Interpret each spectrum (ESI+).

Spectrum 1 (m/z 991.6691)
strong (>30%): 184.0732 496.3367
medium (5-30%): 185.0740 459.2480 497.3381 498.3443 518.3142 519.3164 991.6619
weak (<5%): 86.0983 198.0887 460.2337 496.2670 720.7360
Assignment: Composition C48H101N2O14P2+; not identified further. Likely class: Glycerophospholipids. RT 6.5 min.

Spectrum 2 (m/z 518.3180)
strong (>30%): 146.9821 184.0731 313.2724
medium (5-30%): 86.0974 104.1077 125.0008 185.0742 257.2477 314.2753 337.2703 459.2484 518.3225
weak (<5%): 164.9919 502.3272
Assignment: Composition C24H50NNaO7P+; not identified further. Likely class: Glycerophospholipids. RT 6.5 min.
Peak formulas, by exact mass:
  518.3225 precursor
  459.2484 C21H41NaO7P+
  337.2703 C19H38NaO3+
  313.2724 C19H37O3+
  257.2477 C16H33O2+
  146.9821 C2H5NaO4P+
  104.1077 C5H14NO+
  86.0974 C5H12N+

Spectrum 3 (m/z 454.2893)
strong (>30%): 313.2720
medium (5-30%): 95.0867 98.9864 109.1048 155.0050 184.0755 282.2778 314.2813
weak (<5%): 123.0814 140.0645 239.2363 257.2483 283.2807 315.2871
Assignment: Composition C21H45NO7P+; not identified further. Likely class: Glycerophospholipids. RT 6.6 min.
Peak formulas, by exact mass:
  313.2720 C19H37O3+
  282.2778 C18H36NO+
  95.0867 C7H11+

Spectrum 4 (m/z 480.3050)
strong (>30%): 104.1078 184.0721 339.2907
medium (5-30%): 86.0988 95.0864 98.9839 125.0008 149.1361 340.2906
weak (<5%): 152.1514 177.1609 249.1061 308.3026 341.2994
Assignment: Composition C23H47NO7P+; not identified further. Likely class: Glycerophospholipids. RT 6.8 min.
Peak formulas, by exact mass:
  339.2907 C21H39O3+
  125.0008 C2H6O4P+
  104.1078 C5H14NO+
  98.9839 H4O4P+
  95.0864 C7H11+

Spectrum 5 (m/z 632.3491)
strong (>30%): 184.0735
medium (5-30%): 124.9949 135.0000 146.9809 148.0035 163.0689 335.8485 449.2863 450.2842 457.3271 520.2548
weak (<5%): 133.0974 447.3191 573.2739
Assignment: Composition C29H56NNaO10P+; not identified further. Likely class: Glycerophospholipids. Another ion of the same compound would help confirm this. RT 6.9 min.
Peak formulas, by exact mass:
  450.2842 C23H41NNaO6+
  449.2863 C24H42NaO6+
  146.9809 C2H5NaO4P+

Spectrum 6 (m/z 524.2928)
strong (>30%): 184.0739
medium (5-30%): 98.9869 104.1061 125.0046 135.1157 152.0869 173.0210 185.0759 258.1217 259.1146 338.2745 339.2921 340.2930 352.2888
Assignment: [M+H]+ of LPS 18:1, C24H46NO9P. RT 7.0 min.
Peak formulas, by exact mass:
  339.2921 C21H39O3+
  173.0210 C3H10O6P+
  104.1061 C5H14NO+

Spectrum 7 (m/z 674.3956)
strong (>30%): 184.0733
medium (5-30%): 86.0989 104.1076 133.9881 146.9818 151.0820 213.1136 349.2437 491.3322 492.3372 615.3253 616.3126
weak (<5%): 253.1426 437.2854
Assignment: Composition C32H62NNaO10P+; not identified further. Likely class: Glycerophospholipids. RT 7.1 min.
Peak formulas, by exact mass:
  615.3253 C29H53NaO10P+
  437.2854 C23H42NaO6+
  213.1136 C11H17O4+
  146.9818 C2H5NaO4P+
  104.1076 C5H14NO+

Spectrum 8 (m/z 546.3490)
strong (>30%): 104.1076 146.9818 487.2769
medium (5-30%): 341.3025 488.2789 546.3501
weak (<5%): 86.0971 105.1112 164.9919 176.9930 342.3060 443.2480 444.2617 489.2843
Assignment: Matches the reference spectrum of LPC 18:0: C26H54NO7P, ion [M+Na]+. Compound class: lysophosphatidylcholine. RT 7.3 min.
Peak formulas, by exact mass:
  546.3501 precursor
  487.2769 C23H45NaO7P+
  146.9818 C2H5NaO4P+
  104.1076 C5H14NO+
  86.0971 C5H12N+

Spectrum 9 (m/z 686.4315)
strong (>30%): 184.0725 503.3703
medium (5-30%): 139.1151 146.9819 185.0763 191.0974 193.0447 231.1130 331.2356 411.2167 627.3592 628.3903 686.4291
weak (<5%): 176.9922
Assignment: Composition C34H66NNaO9P+; not identified further. Likely class: Glycerophospholipids. RT 8.2 min.
Peak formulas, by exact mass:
  411.2167 C18H36O8P+
  176.9922 C3H7NaO5P+
  146.9819 C2H5NaO4P+

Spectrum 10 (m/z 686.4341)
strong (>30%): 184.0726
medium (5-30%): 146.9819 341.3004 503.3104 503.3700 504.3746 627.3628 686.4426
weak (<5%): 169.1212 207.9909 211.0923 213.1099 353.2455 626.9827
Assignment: Composition C34H66NNaO9P+; not identified further. Likely class: Glycerophospholipids. RT 8.2 min.
Peak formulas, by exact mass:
  686.4426 precursor
  627.3628 C31H57NaO9P+
  213.1099 C9H18NaO4+
  169.1212 C8H18NaO2+
  146.9819 C2H5NaO4P+

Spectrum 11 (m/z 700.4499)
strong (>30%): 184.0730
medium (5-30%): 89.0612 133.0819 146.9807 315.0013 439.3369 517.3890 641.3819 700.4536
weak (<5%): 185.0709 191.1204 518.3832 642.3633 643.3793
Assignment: Composition C35H68NNaO9P+; not identified further. Likely class: Glycerophospholipids. RT 8.4 min.
Peak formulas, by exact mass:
  700.4536 precursor
  641.3819 C32H59NaO9P+
  518.3832 C29H53NNaO5+

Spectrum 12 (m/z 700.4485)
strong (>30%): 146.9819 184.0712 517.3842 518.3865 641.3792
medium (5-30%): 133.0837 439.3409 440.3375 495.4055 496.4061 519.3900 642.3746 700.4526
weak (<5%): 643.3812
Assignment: Composition C35H68NNaO9P+; not identified further. Likely class: Glycerophospholipids. RT 8.4 min.
Peak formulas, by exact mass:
  700.4526 precursor
  642.3746 C31H58NNaO9P+
  641.3792 C32H59NaO9P+
  146.9819 C2H5NaO4P+

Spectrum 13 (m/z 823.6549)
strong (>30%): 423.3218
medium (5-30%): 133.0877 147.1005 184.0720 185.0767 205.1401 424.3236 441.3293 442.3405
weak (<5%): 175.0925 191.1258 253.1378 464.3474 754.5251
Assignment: Composition C54H88NaO4+; not identified further. Likely class: Steroids and steroid derivatives. RT 9.4 min.
Peak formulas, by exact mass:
  423.3218 C27H44NaO2+

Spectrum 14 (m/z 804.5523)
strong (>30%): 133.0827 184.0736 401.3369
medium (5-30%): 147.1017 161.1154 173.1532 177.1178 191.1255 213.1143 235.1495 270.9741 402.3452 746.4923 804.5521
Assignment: PC 38:7, C46H78NO8P, [M+H]+; phosphatidylcholine by its class-specific fragments. Only the total of carbons and double bonds is known. RT 9.4 min.
Peak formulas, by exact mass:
  804.5521 precursor
  746.4923 C43H71O8P+•
  235.1495 C18H19+
  173.1532 C10H21O2+
  147.1017 C7H15O3+

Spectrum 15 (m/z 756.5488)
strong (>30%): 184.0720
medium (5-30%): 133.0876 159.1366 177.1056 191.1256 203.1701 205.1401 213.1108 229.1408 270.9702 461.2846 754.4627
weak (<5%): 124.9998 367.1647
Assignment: Composition C42H79NO8P+; not identified further. Likely class: Glycerophospholipids. RT 9.9 min.
Peak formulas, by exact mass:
  367.1647 C19H28O5P+
  213.1108 C11H17O4+
  124.9998 C2H6O4P+

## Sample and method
Sample origin: Mus musculus
Acquired on: maXis 4G
Study design: Mice were gavaged with vehicle or bile acids (glycocholic, taurocholic, a mix of novel phenylalanocholic, leucocholic and tyrosocholic acids, and PLT). Feces, blood and gut and liver tissues were sampled to follow bile acid metabolism and distribution.
Sample: material: blood; extract: methanol-water (7:3); treatment: vehicle
Title: Bile acids gavage experiment
MassIVE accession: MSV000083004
